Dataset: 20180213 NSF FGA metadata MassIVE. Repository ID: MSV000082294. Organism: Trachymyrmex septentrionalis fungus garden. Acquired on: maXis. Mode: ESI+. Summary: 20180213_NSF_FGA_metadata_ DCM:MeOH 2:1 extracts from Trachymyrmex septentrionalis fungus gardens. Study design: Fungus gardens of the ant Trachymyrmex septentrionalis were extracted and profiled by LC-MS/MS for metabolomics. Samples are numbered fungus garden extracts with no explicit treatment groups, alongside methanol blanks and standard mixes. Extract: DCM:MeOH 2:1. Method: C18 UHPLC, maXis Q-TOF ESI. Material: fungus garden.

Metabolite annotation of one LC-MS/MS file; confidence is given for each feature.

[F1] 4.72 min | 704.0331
644.004  100% = C17H17F3NO20S+ (loss of CH4N2O)
627.681  16%
602.032  22%
569.321  19%
345.922  16%
278.098  17%
221.128  14%
215.037  15%
179.005  16%
177.109  39%
142.085  20%
133.082  21% = C7H11F2+
131.063  23% = C5H11N2S+
124.074  17% = C7H10NO+
117.091  17% = C6H13O2+
116.073  18%
100.942  17%
100.038  15% = C4H6NO2+
Assignment: Ion C18H21F3N3O21S+; neutral C18H20F3N3O21S, RDBE 9; structure open.

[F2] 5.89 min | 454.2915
365.184  18%
353.282  30% = C18H42O4P+
353.238  74%
314.324  19%
313.274  100% = C19H37O3+
282.272  23%
257.260  32%
257.219  22%
245.004  24%
239.204  19%
239.118  22%
204.149  17%
151.134  18%
143.171  20%
111.088  28%
109.097  25%
105.066  22%
95.087  21% = C7H11+
Assignment: LPE 16:0, C21H44NO7P, [M+H]+; lysophosphatidylethanolamine by its class-specific fragments. The spectrum gives chain length, not branching or attachment site.

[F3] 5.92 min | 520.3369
503.399  5%
459.210  5%
337.261  5%
313.275  20% = C19H37O3+
285.163  4%
258.145  5% = C9H25NO5P+
258.115  6%
257.297  4%
216.122  4%
185.088  7%
185.072  7%
184.072  100% = C5H15NO4P+
167.079  4%
146.946  4% = C3O5P+
124.994  9%
111.112  6%
104.105  32% = C5H14NO+
97.063  4%
Assignment: LPC 18:2, C26H50NO7P, [M+H]+; lysophosphatidylcholine by its class-specific fragments.

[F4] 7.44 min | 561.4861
561.485  44% = C36H65O4+ precursor
307.260  32% = C20H35O2+
263.236  73% = C18H31O+
245.226  100% = C18H29+
189.162  53% = C14H21+
179.141  38%
175.146  60%
165.163  30% = C12H21+
163.147  35% = C12H19+
161.132  37% = C12H17+
149.131  36% = C11H17+
147.118  62%
135.115  56% = C10H15+
133.101  40% = C10H13+
123.116  31% = C9H15+
121.100  31% = C9H13+
109.099  48%
97.100  40% = C7H13+
Assignment: Composition C36H65O4+; not identified further. Class: Fatty Acyls.

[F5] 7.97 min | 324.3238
324.324  13% = C21H42NO+ precursor
243.250  15%
242.245  100% = C15H32NO+ (loss of C6H10)
Assignment: Likely formula C21H41NO ([M+H]+, ion C21H42NO+).
Structure candidates for C21H41NO [M+H]+, most likely first: CCCCCCCCCCCCCCC(=O)NC1CCCCC1 (in silico) 0.10; something else 0.90

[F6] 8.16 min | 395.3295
377.311  31%
253.193  41% = C19H25+
251.178  39% = C19H23+
237.162  26% = C18H21+
229.158  33% = C16H21O+
225.164  35% = C17H21+
223.145  35%
213.158  25%
211.148  100% = C16H19+
209.128  40%
199.149  27% = C15H19+
197.132  41% = C15H17+
183.116  45% = C14H15+
169.103  33%
159.116  26% = C12H15+
157.101  61% = C12H13+
145.100  25% = C11H13+
143.083  28%
Assignment: Composition C28H43O+; not identified further. Class: Steroids and steroid derivatives.
Structure candidates, most likely first: Cerevisterol, CC(C)C(C)C=CC(C)C1CCC2C3=CC(O)C4(O)CC(O)CCC4(C)C3CCC21C as [M+H-2H2O]+ 0.31; ergosta-5,7,22,24(28)-tetraen-3beta-ol, C=C(C=CC(C)C1CCC2C3=CC=C4CC(O)CCC4(C)C3CCC21C)C(C)C as [M+H]+ 0.14; 2beta,3beta,12alpha-trihydroxyergosta-7,22-diene, CC(C)C(C)C=CC(C)C1CCC2C3=CCC4CC(O)C(O)CC4(C)C3CC(O)C21C as [M+H-2H2O]+ 0.06; something else 0.49

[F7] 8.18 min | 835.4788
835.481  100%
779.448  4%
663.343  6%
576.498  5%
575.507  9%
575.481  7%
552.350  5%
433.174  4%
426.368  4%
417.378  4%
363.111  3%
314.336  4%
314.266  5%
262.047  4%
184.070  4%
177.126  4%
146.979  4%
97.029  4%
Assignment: Not annotated.

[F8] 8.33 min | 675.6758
340.344  3%
339.343  19%
338.340  100% = C22H44NO+
257.263  5%
256.261  26%
Assignment: Composition C44H87N2O2+; not identified further.

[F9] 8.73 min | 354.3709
354.372  100% = C23H48NO+ precursor
352.353  2%
352.013  2%
287.341  1%
285.297  9%
284.294  49% = C18H38NO+ (loss of C5H10)
284.247  2%
271.278  2%
270.279  20% = C17H36NO+ (loss of C6H12)
180.174  2% = C12H22N+
174.985  2%
130.121  1%
116.105  3% = C6H14NO+
102.092  3% = C5H12NO+
100.080  3%
Assignment: Likely formula C23H47NO ([M+H]+, ion C23H48NO+).

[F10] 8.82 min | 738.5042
599.490  7%
598.490  37%
597.488  100% = C39H65O4+
369.384  24%
368.377  72%
367.375  68%
366.370  25% = C24H48NO+
337.274  6% = C21H37O3+
335.257  5% = C21H35O3+
306.281  11%
286.301  15%
285.297  14%
284.296  6% = C18H38NO+
263.237  6% = C18H31O+
261.222  7% = C18H29O+
133.100  9% = C10H13+
123.114  7%
121.099  7%
Assignment: PE 36:5, C41H72NO8P, [M+H]+; phosphatidylethanolamine by its class-specific fragments. Only the total of carbons and double bonds is known.

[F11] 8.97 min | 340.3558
340.354  100% = C22H46NO+ precursor
338.336  9%
296.351  4%
257.277  5%
257.258  7%
256.263  56% = C16H34NO+ (loss of C6H12)
231.169  5%
196.115  8%
164.161  5%
158.141  4%
156.171  6%
144.149  5%
128.107  5% = C7H14NO+
123.113  4%
116.108  5% = C6H14NO+
111.073  4%
107.066  8%
102.088  6%
Assignment: Likely formula C22H45NO ([M+H]+, ion C22H46NO+).
Structure candidates for C22H45NO [M+H]+, most likely first: N-hexylhexadecanamide, CCCCCCCCCCCCCCCC(=O)NCCCCCC 0.46; something else 0.54

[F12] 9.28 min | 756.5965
738.587  5% = C43H80NO8+ (loss of H2O)
577.538  5%
576.541  15%
561.542  4%
560.561  5%
560.529  4%
559.530  14% = C34H71O5+
558.524  22% = C37H68NO2+
396.345  16% = C24H46NO3+
366.336  4% = C23H44NO2+
300.288  24% = C18H38NO2+
294.278  10% = C19H36NO+
277.269  20%
276.266  100% = C19H34N+
260.243  7%
259.239  18%
247.239  8% = C18H31+
184.073  7%
Assignment: Likely formula C43H81NO9 ([M+H]+, ion C43H82NO9+). Class: Sphingolipids.

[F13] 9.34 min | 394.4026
394.403  21% = C26H52NO+ precursor
314.325  3%
313.328  19%
312.325  100% = C20H42NO+ (loss of C6H10)
Assignment: Likely formula C26H51NO ([M+H]+, ion C26H52NO+). Class: Fatty Acyls.
Structure candidates for C26H51NO [M+H]+, most likely first: CCCCCCCCCCCCCCCCCCCC(=O)NC1CCCCC1 (in silico) 0.17; something else 0.83

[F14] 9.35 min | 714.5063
615.484  5%
574.490  23%
573.486  100% = C37H65O4+
311.254  8%
295.115  5%
239.088  13%
237.222  6% = C16H29O+
237.075  8% = C12H13O5+
207.133  5%
149.129  9%
147.072  6%
137.130  6%
125.094  5%
122.101  5%
111.113  5%
109.095  6%
99.078  5%
97.062  6%
Assignment: phosphatidylethanolamine; PE 34:3; C39H72NO8P; [M+H]+. Only the total of carbons and double bonds is known.

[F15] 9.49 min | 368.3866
368.388  100% = C24H50NO+ precursor
366.302  4%
298.165  2%
285.294  8%
284.293  24% = C18H38NO+ (loss of C6H12)
257.260  2%
256.263  3% = C16H34NO+
229.226  2%
205.202  2%
200.196  2%
186.182  6%
176.123  3%
172.167  3%
158.150  2%
149.133  2% = C11H17+
120.099  3%
116.107  6% = C6H14NO+
102.087  2%
Assignment: Likely formula C24H49NO ([M+H]+, ion C24H50NO+). Class: Fatty Acyls.
Structure candidates for C24H49NO [M+H]+, most likely first: N-hexyloctadecanamide, CCCCCCCCCCCCCCCCCC(=O)NCCCCCC 0.38; N-dodecyldodecanamide, CCCCCCCCCCCCNC(=O)CCCCCCCCCCC 0.06; N-(3,3-dimethylbutyl)octadecanamide, CCCCCCCCCCCCCCCCCC(=O)NCCC(C)(C)C 0.04; something else 0.52

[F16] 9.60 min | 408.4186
408.416  30% = C27H54NO+ precursor
328.339  3%
327.340  20%
326.339  100% = C21H44NO+ (loss of C6H10)
285.295  8%
284.292  22% = C18H38NO+
206.095  6%
102.090  7% = C5H12NO+
Assignment: Likely formula C27H53NO ([M+H]+, ion C27H54NO+). Class: Fatty Acyls.

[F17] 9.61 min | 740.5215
601.505  9%
600.507  35%
599.503  100% = C39H67O4+
576.429  6%
575.427  15%
337.276  4%
306.278  11% = C20H36NO+
264.242  3%
263.237  10% = C18H31O+
245.226  4% = C18H29+
163.144  4%
161.130  4%
137.132  3%
123.115  3%
109.097  6%
107.083  3%
95.084  5% = C7H11+
Assignment: phosphatidylethanolamine; PE 36:4; C41H74NO8P; [M+H]+.

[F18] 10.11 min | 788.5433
786.577  18%
786.061  11%
785.587  5%
785.540  6%
784.594  4%
784.485  4%
674.452  5% = C39H65NO6P+
577.510  11%
576.505  46%
575.502  100% = C37H67O4+
378.297  4%
335.184  4% = C19H27O5+
263.233  8%
239.240  6%
184.073  7% = C5H15NO4P+
165.127  4%
116.068  13%
109.100  4% = C8H13+
Assignment: Composition C42H79NO10P+; not identified further. Class: Glycerophospholipids.

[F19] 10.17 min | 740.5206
738.606  4%
699.554  5%
601.505  16%
600.506  32%
599.499  100% = C39H67O4+
456.392  4%
360.022  4%
306.279  9% = C20H36NO+
263.232  6%
245.230  5%
244.134  4%
230.195  6%
149.131  4%
137.132  11% = C10H17+
135.120  5%
123.111  5%
121.099  7%
95.084  9% = C7H11+
Assignment: Lipid: PE 36:4 (C41H74NO8P, [M+H]+).

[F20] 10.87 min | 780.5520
780.547  7% = C44H79NO8P+ precursor
778.607  10%
777.560  9%
759.781  9%
713.557  10%
696.948  7%
666.454  7%
659.493  7%
637.454  9% = C37H66O6P+
622.026  11%
522.347  7%
507.328  6%
247.203  6%
240.087  8% = C11H14NO5+
192.006  10%
185.075  7%
184.073  100% = C5H15NO4P+
109.070  11%
Assignment: phosphatidylcholine; PC 36:5; C44H78NO8P; [M+H]+.

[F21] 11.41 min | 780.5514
778.157  9%
715.998  6%
640.421  10%
599.500  11% = C39H67O4+
439.238  6%
434.233  7% = C20H37NO7P+
253.072  15%
184.071  100%
183.809  7%
176.980  8% = CH6O8P+
140.969  15%
Assignment: Lipid: PC 36:5 (C44H78NO8P, [M+H]+).

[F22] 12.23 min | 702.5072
579.357  18%
579.271  7%
563.497  19%
562.479  52%
561.486  100% = C36H65O4+
408.992  7%
371.162  7%
362.936  8%
327.073  7%
320.838  8%
294.938  9%
263.236  8% = C18H31O+
226.948  27%
225.218  11%
158.961  15%
151.144  13%
125.128  8%
95.086  8% = C7H11+
Assignment: phosphatidylethanolamine; PE 33:2; C38H72NO8P; [M+H]+.
